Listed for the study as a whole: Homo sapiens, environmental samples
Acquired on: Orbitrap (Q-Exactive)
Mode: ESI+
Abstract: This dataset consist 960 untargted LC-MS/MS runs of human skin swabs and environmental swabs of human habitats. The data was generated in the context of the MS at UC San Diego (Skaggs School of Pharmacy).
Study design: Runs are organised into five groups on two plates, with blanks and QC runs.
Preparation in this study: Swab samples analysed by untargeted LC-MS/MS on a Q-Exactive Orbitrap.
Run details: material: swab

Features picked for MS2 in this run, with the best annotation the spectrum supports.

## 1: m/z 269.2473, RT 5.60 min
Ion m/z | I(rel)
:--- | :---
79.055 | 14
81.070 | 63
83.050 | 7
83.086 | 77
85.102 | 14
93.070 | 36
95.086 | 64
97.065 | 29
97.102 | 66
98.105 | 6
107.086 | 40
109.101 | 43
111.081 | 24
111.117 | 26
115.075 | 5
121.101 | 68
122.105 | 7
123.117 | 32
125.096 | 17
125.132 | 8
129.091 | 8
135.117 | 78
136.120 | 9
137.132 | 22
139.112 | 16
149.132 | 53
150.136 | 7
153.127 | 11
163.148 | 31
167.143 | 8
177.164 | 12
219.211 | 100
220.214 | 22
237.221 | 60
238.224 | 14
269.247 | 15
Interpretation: The ion is C17H33O2+. Class: Fatty Acyls. Confidence 1.00.
Structure candidates for C17H34O3 [M+H-H2O]+, most likely first: methyl 7-hydroxyhexadecanoate, CCCCCCCCCC(O)CCCCCC(=O)OC: 7%; methyl 10-hydroxyhexadecanoate, CCCCCCC(O)CCCCCCCCC(=O)OC: 7%; methyl 8-hydroxyhexadecanoate, CCCCCCCCC(O)CCCCCCC(=O)OC: 6%; methyl 6-hydroxyhexadecanoate, CCCCCCCCCCC(O)CCCCC(=O)OC: 5%; methyl 9-hydroxyhexadecanoate, CCCCCCCC(O)CCCCCCCC(=O)OC: 3%; other: 72%
Annotated peaks: 79.055: C6H7+ loss of C11H26O2; 81.070: C6H9+ loss of C11H24O2; 83.050: C5H7O+ loss of C12H26O; 83.086: C6H11+ loss of C11H22O2; 85.102: C6H13+ loss of C11H20O2; 93.070: C7H9+ loss of C10H24O2; 95.086: C7H11+ loss of C10H22O2; 97.065: C6H9O+ loss of C11H24O; 97.102: C7H13+ loss of C10H20O2; 107.086: C8H11+ loss of C9H22O2; 109.101: C8H13+ loss of C9H20O2; 111.081: C7H11O+ loss of C10H22O; 111.117: C8H15+ loss of C9H18O2; 115.075: C6H11O2+ loss of C11H22; 121.101: C9H13+ loss of C8H20O2; 123.117: C9H15+ loss of C8H18O2; 125.096: C8H13O+ loss of C9H20O; 125.132: C9H17+ loss of C8H16O2; 129.091: C7H13O2+ loss of C10H20; 135.117: C10H15+ loss of C7H18O2; 137.132: C10H17+ loss of C7H16O2; 139.112: C9H15O+ loss of C8H18O; 153.127: C10H17O+ loss of C7H16O; 167.143: C11H19O+ loss of C6H14O; 219.211: C16H27+ loss of CH6O2; 237.221: C16H29O+ loss of CH4O; 269.247: precursor

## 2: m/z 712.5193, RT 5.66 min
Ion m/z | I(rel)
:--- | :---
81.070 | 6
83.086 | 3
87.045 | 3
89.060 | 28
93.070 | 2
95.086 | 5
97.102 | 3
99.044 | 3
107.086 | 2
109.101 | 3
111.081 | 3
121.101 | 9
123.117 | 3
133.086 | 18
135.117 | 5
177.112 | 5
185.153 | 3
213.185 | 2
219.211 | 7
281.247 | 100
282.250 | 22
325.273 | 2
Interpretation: Likely formula C36H70O12 ([M+NH4]+, ion C36H74NO12+). Class: Fatty Acyls. Confidence 0.93.
Structure candidates for C36H70O12 [M+NH4]+, most likely first: CCCCCCC(O)CC=CCCCCCCCC(=O)OCCOCCOCCOCCOCCOCCOCCOCCOCCO (in silico): 7%; CCCCCCC=CCCCCCCCC(=O)OCCOCCOCCOCCOCCOCCOCCOCCOCCOCCO (in silico): 3%; other: 90%
Annotated peaks: 81.070: C6H9+; 89.060: C4H9O2+; 95.086: C7H11+; 121.101: C9H13+; 133.086: C6H13O3+; 135.117: C10H15+; 177.112: C8H17O4+; 219.211: C16H27+; 281.247: C18H33O2+

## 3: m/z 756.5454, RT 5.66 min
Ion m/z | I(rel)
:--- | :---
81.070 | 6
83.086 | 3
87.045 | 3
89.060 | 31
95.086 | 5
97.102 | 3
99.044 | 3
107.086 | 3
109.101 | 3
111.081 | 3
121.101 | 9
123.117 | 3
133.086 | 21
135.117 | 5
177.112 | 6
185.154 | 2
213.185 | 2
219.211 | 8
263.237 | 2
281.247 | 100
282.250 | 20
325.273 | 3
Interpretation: Likely formula C38H74O13 ([M+NH4]+, ion C38H78NO13+). Confidence 0.93.
Structure candidates for C38H74O13 [M+NH4]+, most likely first: CCCCCCC=CCCCCCCCC(=O)OCCOCCOCCOCCOCCOCCOCCOCCOCCOCCOCCO (in silico): 10%; CCCCCCC(O)CC=CCCCCCCCC(=O)OCCOCCOCCOCCOCCOCCOCCOCCOCCOCCO (in silico): 3%; other: 87%
Annotated peaks: 81.070: C6H9+; 89.060: C4H9O2+; 95.086: C7H11+; 121.101: C9H13+; 133.086: C6H13O3+; 135.117: C10H15+; 177.112: C8H17O4+; 219.211: C16H27+; 281.247: C18H33O2+

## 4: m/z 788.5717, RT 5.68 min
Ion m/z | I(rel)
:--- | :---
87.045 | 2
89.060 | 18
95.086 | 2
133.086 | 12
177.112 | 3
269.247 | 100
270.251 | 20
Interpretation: Likely formula C39H78O14 ([M+NH4]+, ion C39H82NO14+). Confidence 0.96.
Structure candidates for C39H78O14 [M+NH4]+, most likely first: CCCCCCCCCCCCCCC(=O)OCCOCCOCCOCCOCCOCCOCCOCCOCCOCCOCCOCCO: 44%; CC(C)CCCCCCCCCCCC(=O)OCCOCCOCCOCCOCCOCCOCCOCCOCCOCCOCCOCCO (in silico): 3%; other: 53%
Annotated peaks: 89.060: C4H9O2+; 133.086: C6H13O3+; 269.247: C17H33O2+

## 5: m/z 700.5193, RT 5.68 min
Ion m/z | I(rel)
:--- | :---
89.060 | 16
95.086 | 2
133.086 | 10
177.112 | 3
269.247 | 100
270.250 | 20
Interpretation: Likely formula C35H70O12 ([M+NH4]+, ion C35H74NO12+). Class: Fatty Acyls. Confidence 0.92.
Structure candidates for C35H70O12 [M+NH4]+, most likely first: CCCCCCCCCCCCCCC(=O)OCCOCCOCCOCCOCCOCCOCCOCCOCCOCCO (in silico): 16%; CC(C)CCCCCCCCCCCC(=O)OCCOCCOCCOCCOCCOCCOCCOCCOCCOCCO (in silico): 3%; other: 81%
Annotated peaks: 89.060: C4H9O2+; 133.086: C6H13O3+; 269.247: C17H33O2+

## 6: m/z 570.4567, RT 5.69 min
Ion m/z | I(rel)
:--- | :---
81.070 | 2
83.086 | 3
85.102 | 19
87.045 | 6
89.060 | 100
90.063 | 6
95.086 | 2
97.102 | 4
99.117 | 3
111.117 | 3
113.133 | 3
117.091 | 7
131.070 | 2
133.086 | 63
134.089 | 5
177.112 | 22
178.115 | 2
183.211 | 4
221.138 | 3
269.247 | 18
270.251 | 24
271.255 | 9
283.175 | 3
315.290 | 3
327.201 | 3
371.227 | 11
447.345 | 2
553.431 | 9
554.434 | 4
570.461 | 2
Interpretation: Likely formula C29H60O9 ([M+NH4]+, ion C29H64NO9+). Class: Organooxygen compounds. Confidence 0.92.
Structure candidates for C29H60O9 [M+NH4]+, most likely first: CCCCCCCCCCCC(C)OCCOCCOCCOCCOCCOCCOCCOCCO: 26%; CCCCCCCCCCCCCOCCOCCOCCOCCOCCOCCOCCOCCO: 14%; CCCCCCCCCCC(CC)OCCOCCOCCOCCOCCOCCOCCOCCO (in silico): 4%; CCCCCCC(CCCCCC)OCCOCCOCCOCCOCCOCCOCCOCCO (in silico): 3%; other: 53%
Annotated peaks: 85.102: C6H13+; 87.045: C4H7O2+; 89.060: C4H9O2+; 117.091: C6H13O2+; 133.086: C6H13O3+; 177.112: C8H17O4+; 269.247: C17H33O2+; 371.227: C16H35O9+ loss of C13H29N; 553.431: C29H61O9+ loss of NH3; 570.461: precursor

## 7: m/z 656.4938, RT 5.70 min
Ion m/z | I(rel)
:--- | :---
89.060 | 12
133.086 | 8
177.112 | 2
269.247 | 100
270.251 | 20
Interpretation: Likely formula C33H66O11 ([M+NH4]+, ion C33H70NO11+). Confidence 0.91.
Structure candidates for C33H66O11 [M+NH4]+, most likely first: CCCCCCCCCCCCCCC(=O)OCCOCCOCCOCCOCCOCCOCCOCCOCCO (in silico): 16%; CC(C)CCCCCCCCCCCC(=O)OCCOCCOCCOCCOCCOCCOCCOCCOCCO (in silico): 3%; other: 81%
Annotated peaks: 89.060: C4H9O2+; 133.086: C6H13O3+; 269.247: C17H33O2+

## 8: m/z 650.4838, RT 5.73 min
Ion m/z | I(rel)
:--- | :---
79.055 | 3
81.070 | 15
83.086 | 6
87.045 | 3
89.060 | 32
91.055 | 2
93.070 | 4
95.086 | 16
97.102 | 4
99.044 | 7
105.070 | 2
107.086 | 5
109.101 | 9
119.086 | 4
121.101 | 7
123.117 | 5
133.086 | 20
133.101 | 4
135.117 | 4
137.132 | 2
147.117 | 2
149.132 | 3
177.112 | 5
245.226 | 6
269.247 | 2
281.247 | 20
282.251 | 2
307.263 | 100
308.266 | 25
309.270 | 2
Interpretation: Likely formula C34H64O10 ([M+NH4]+, ion C34H68NO10+). Class: Fatty Acyls. Confidence 0.90.
Structure candidates for C34H64O10 [M+NH4]+, most likely first: CCCCCC=CCC=CCCCCCCCC(=O)OCCOCCOCCOCCOCCOCCOCCOCCO (in silico): 19%; other: 81%
Annotated peaks: 81.070: C6H9+; 83.086: C6H11+; 93.070: C7H9+; 95.086: C7H11+; 99.044: C5H7O2+; 107.086: C8H11+; 109.101: C8H13+; 119.086: C9H11+; 121.101: C9H13+; 123.117: C9H15+; 135.117: C10H15+; 245.226: C18H29+; 281.247: C18H33O2+; 307.263: C20H35O2+

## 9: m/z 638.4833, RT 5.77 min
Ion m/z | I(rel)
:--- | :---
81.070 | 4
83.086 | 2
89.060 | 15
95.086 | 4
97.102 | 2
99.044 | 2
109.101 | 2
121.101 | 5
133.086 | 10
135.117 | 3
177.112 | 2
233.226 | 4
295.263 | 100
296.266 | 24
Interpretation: Likely formula C33H64O10 ([M+NH4]+, ion C33H68NO10+). Class: Fatty Acyls. Confidence 0.99.
Structure candidates for C33H64O10 [M+NH4]+, most likely first: CCCCCCCC=CCCCCCCCC(=O)OCCOCCOCCOCCOCCOCCOCCOCCO (in silico): 19%; other: 81%
Annotated peaks: 89.060: C4H9O2+; 121.101: C9H13+; 133.086: C6H13O3+; 295.263: C19H35O2+

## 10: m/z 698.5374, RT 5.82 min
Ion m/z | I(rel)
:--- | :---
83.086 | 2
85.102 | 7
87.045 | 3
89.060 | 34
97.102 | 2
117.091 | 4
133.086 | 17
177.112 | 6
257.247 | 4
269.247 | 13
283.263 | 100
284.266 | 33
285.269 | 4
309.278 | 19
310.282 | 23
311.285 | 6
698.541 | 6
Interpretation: Likely formula C36H72O11 ([M+NH4]+, ion C36H76NO11+). Class: Fatty Acyls. Confidence 0.94.
Structure candidates for C36H72O11 [M+NH4]+, most likely first: CCCCCCCCCCCCCCCC(=O)OCCOCCOCCOCCOCCOCCOCCOCCOCCOCC: 30%; other: 70%
Annotated peaks: 85.102: C6H13+; 89.060: C4H9O2+; 133.086: C6H13O3+; 177.112: C8H17O4+; 257.247: C16H33O2+; 269.247: C17H33O2+; 283.263: C18H35O2+; 309.278: C20H37O2+; 698.541: precursor

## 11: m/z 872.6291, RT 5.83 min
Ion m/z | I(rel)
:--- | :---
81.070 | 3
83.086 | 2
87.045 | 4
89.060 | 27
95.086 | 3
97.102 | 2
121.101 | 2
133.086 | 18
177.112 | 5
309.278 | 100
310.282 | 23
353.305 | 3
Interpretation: Likely formula C44H86O15 ([M+NH4]+, ion C44H90NO15+). Confidence 0.91.
Structure candidates for C44H86O15 [M+NH4]+, most likely first: CCCCCCCCC=CCCCCCCCC(=O)OCCOCCOCCOCCOCCOCCOCCOCCOCCOCCOCCOCCOCCO (in silico): 20%; other: 80%
Annotated peaks: 87.045: C4H7O2+; 89.060: C4H9O2+; 133.086: C6H13O3+; 177.112: C8H17O4+; 309.278: C20H37O2+

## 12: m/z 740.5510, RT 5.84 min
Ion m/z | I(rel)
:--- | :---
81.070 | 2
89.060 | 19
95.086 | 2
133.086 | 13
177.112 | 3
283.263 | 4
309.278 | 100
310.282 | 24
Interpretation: Likely formula C38H74O12 ([M+NH4]+, ion C38H78NO12+). Class: Fatty Acyls. Confidence 1.00.
Structure candidates for C38H74O12 [M+NH4]+, most likely first: CCCCCCCCC=CCCCCCCCC(=O)OCCOCCOCCOCCOCCOCCOCCOCCOCCOCCO (in silico): 22%; other: 78%
Annotated peaks: 89.060: C4H9O2+; 133.086: C6H13O3+; 309.278: C20H37O2+

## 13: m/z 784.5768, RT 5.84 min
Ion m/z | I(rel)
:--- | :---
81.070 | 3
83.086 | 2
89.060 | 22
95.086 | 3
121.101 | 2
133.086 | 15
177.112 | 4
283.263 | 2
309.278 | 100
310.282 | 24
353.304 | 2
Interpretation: Likely formula C40H78O13 ([M+NH4]+, ion C40H82NO13+). Confidence 0.98.
Structure candidates for C40H78O13 [M+NH4]+, most likely first: CCCCCCCCC=CCCCCCCCC(=O)OCCOCCOCCOCCOCCOCCOCCOCCOCCOCCOCCO (in silico): 20%; other: 80%
Annotated peaks: 89.060: C4H9O2+; 133.086: C6H13O3+; 309.278: C20H37O2+

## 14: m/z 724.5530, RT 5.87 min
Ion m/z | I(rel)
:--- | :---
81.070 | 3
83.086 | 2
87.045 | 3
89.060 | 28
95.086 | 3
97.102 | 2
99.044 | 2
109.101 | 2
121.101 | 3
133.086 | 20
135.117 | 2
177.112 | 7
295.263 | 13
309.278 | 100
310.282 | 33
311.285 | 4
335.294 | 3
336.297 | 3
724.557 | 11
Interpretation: Likely formula C38H74O11 ([M+NH4]+, ion C38H78NO11+). Confidence 0.93.
Structure candidates for C38H74O11 [M+NH4]+, most likely first: CCCCCCCCC=CCCCCCCCC(=O)OCCOCCOCCOCCOCCOCCOCCOCCOCCOCC (in silico): 18%; other: 82%
Annotated peaks: 295.263: C19H35O2+; 309.278: C20H37O2+; 724.557: precursor

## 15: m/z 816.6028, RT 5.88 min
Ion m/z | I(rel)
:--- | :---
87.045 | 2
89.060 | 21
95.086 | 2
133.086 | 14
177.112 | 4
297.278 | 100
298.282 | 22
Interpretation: Likely formula C41H82O14 ([M+NH4]+, ion C41H86NO14+). Confidence 0.91.
Structure candidates for C41H82O14 [M+NH4]+, most likely first: CCCCCCCCCCCCCCCCC(=O)OCCOCCOCCOCCOCCOCCOCCOCCOCCOCCOCCOCCO (in silico): 19%; other: 81%
Annotated peaks: 89.060: C4H9O2+; 133.086: C6H13O3+; 177.112: C8H17O4+; 297.278: C19H37O2+

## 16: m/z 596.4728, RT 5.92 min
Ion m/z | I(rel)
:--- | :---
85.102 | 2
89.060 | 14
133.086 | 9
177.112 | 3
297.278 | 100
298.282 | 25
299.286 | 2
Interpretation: Likely formula C31H62O9 ([M+NH4]+, ion C31H66NO9+). Class: Fatty Acyls. Confidence 0.91.
Structure candidates for C31H62O9 [M+NH4]+, most likely first: CCCCCCCCCCCCCCCCC(=O)OCCOCCOCCOCCOCCOCCOCCO (in silico): 20%; other: 80%
Annotated peaks: 297.278: C19H37O2+

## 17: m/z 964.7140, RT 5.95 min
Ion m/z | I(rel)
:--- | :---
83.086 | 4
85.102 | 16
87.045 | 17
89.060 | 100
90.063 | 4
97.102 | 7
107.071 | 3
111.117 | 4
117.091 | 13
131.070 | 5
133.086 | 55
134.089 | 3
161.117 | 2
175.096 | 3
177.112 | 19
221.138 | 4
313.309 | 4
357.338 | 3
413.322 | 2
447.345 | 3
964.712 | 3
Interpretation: Likely formula C48H98O17 ([M+NH4]+, ion C48H102NO17+). Confidence 0.95.
Structure candidates for C48H98O17 [M+NH4]+, most likely first: CCCCCCCCCCCCCCCCOCCOCCOCCOCCOCCOCCOCCOCCOCCOCCOCCOCCOCCOCCOCCOCCO: 30%; other: 70%
Annotated peaks: 83.086: C6H11+; 85.102: C6H13+; 87.045: C4H7O2+; 89.060: C4H9O2+; 97.102: C7H13+; 117.091: C6H13O2+; 131.070: C6H11O3+; 133.086: C6H13O3+; 177.112: C8H17O4+; 964.712: precursor

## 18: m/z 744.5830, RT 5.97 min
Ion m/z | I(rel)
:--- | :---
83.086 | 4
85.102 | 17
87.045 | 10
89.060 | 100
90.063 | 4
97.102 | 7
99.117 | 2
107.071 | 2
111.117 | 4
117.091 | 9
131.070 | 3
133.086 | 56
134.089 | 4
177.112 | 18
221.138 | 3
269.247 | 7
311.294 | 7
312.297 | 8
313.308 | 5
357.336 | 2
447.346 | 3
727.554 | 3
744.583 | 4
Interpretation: Likely formula C38H78O12 ([M+NH4]+, ion C38H82NO12+). Class: Organooxygen compounds. Confidence 0.95.
Structure candidates for C38H78O12 [M+NH4]+, most likely first: CCCCCCCCCCCCCCCCOCCOCCOCCOCCOCCOCCOCCOCCOCCOCCOCCO: 44%; other: 56%
Annotated peaks: 83.086: C6H11+; 85.102: C6H13+; 87.045: C4H7O2+; 89.060: C4H9O2+; 97.102: C7H13+; 117.091: C6H13O2+; 133.086: C6H13O3+; 177.112: C8H17O4+; 269.247: C17H33O2+; 311.294: C20H39O2+; 744.583: precursor
